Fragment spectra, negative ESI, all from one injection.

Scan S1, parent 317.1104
54.036,101
59.013,550 = C2H3O2-
70.029,188 = C3H4NO-
74.024,473 = C2H4NO2-
78.941,117
78.959,229
81.887,103
82.029,213 = C4H4NO-
84.008,155 = C3H2NO2-
87.056,690 = C3H7N2O-
101.072,403 = C4H9N2O-
109.040,266 = C5H5N2O-
112.040,165 = C5H6NO2-
113.035,1000 = C4H5N2O2-
124.040,319 = C6H6NO2-
127.051,855 = C5H7N2O2-
131.046,604 = C4H7N2O3-
141.066,955 = C6H9N2O2-
144.077,430 = C5H10N3O2-
145.061,418 = C5H9N2O3-
154.062,130 = C6H8N3O2-
167.046,271 = C7H7N2O3-
172.108,122 = C7H14N3O2-
198.088,250 = C8H12N3O3-
244.965,141
299.099,315 = C11H15N4O6- (H2O lost)
317.109,143 = precursor
ID: C11H17N4O7-; most likely C11H18N4O7 as [M-H]-. No structure assigned. Retention time: 9.2 min. Energy setting: 35.
Structure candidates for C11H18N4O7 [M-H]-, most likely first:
- NC(CCC(=O)O)C(=O)NCC(=O)NCC(=O)NCC(=O)O (in silico) (0.15)
- none of these (0.85)

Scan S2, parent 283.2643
59.013,1000 = C2H3O2-
157.035,35
201.025,281
202.026,30
283.263,147 = precursor
ID: The ion is C18H35O2-. Retention time: 9.9 min. Energy setting: 35.

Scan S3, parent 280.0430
57.975,39
64.952,242 = HS2-
71.991,146 = C2H2NS-
74.007,1000 = C2H4NS-
86.024,227 = C3H4NO2-
115.033,273 = C4H7N2S-
117.996,28
120.012,294 = C3H6NO2S-
127.051,46 = C5H7N2O2-
151.984,72 = C3H6NO2S2-
159.023,440 = C5H7N2O2S-
161.038,146 = C5H9N2O2S-
ID: The ion is C8H14N3O4S2-. Class: Carboxylic acids and derivatives. Retention time: 9.2 min. Energy setting: 35.

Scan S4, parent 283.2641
49.994,17
51.963,16
59.013,201 = C2H3O2-
78.959,98
128.965,17
193.954,17
201.025,28
201.839,16
283.264,1000 = precursor
ID: The ion is C18H35O2-. Retention time: 11.8 min. Energy setting: 35.

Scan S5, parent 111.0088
41.003,1000 = C2HO- (C3H2O2 lost)
41.998,863
44.960,141
67.019,793 = C4H3O- (CO2 lost)
79.063,141
84.955,158
87.963,165
105.855,178
111.008,638 = precursor
ID: The ion is C5H3O3-. Possibly formed in the source. Retention time: 9.3 min. Energy setting: 35.

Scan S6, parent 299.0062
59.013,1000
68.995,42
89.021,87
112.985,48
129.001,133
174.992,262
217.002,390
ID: Not annotated. Retention time: 10.2 min. Energy setting: 35.

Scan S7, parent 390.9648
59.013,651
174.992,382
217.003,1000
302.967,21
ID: Not annotated. Retention time: 11.0 min. Energy setting: 35.

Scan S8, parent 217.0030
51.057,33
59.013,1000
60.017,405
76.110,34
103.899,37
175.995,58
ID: No annotation. Retention time: 10.4 min. Energy setting: 35.

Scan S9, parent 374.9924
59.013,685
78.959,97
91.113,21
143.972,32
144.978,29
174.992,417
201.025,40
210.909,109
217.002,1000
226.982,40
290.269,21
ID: Unassigned. Retention time: 10.7 min. Energy setting: 35.

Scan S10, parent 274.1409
64.952,31
78.959,51
82.029,42 = C4H4NO-
84.045,54 = C4H6NO-
93.046,33
96.960,210
127.051,24
128.035,1000 = C5H6NO3-
132.085,22
145.061,25
145.098,777 = C6H13N2O2-
154.062,99 = C6H8N3O2-
177.902,65
212.140,46 = C10H18N3O2- (CH2O3 lost)
256.130,41
269.224,23
ID: The ion is C11H20N3O5-. Class: Carboxylic acids and derivatives. Retention time: 9.4 min. Energy setting: 35.

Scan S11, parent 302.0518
110.024,1000 = C5H4NO2-
111.008,36
128.035,158 = C5H6NO3-
240.051,33
ID: C11H12NO9-; most likely C11H13NO9 as [M-H]-. No structure assigned. Class: Carboxylic acids and derivatives. Retention time: 9.3 min. Energy setting: 35.
Structure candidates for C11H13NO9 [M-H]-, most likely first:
- O=C(O)CCC(C(=O)O)N1C(=O)CC(O)(CC(=O)O)C1=O (0.12)
- O=C(O)C=C(CC(=O)NC(CCC(=O)O)C(=O)O)C(=O)O (in silico) (0.11)
- none of these (0.77)

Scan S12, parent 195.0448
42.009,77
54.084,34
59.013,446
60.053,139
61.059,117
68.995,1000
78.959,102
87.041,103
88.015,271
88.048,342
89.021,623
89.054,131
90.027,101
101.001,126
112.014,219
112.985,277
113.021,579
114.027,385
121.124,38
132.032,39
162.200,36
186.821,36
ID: No confident match or formula. Retention time: 10.8 min. Energy setting: 35.

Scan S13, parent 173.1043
41.014,209
58.041,26
76.970,31
131.082,1000 = C5H11N2O2- (CH2N2 lost)
154.947,67
173.104,23 = precursor
ID: The ion is C6H13N4O2-. Retention time: 9.2 min. Energy setting: 35.

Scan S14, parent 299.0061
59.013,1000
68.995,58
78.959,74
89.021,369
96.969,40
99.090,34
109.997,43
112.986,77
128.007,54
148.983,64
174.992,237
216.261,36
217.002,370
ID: Not annotated. Retention time: 12.2 min. Energy setting: 35.

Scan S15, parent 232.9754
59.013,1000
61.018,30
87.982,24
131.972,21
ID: Not annotated. Retention time: 10.2 min. Energy setting: 35.

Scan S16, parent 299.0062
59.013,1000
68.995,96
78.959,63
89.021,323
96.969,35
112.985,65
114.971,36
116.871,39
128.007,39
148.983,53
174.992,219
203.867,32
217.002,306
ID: No confident match or formula. Retention time: 12.1 min. Energy setting: 35.

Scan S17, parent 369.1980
96.960,37
131.082,1000 = C5H11N2O2-
156.077,55 = C6H10N3O2-
173.104,667 = C6H13N4O2-
ID: The ion is C12H26N8NaO4-. This ion alone may not settle the call. Retention time: 9.3 min. Energy setting: 35.

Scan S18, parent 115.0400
41.003,469 = C2HO- (C3H6O2 lost)
41.998,319
43.018,331 = C2H3O- (C3H4O2 lost)
44.014,124
59.013,471 = C2H3O2- (C3H4O lost)
68.995,999
71.050,1000 = C4H7O- (CO2 lost)
97.931,138
115.040,264 = precursor
ID: The ion is C5H7O3-. Retention time: 10.6 min. Energy setting: 35.

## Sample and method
Source: Homo sapiens
Acquired on: Thermo Orbitrap Fusion Lumos Tribrid
Treatment: CD19 CAR T cell therapy
Time: day 28 after CAR T infusion
Method: HILIC negative
Material: bone marrow serum
Clinical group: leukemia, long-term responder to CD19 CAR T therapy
Sample: outcome: Long-term responders
Study: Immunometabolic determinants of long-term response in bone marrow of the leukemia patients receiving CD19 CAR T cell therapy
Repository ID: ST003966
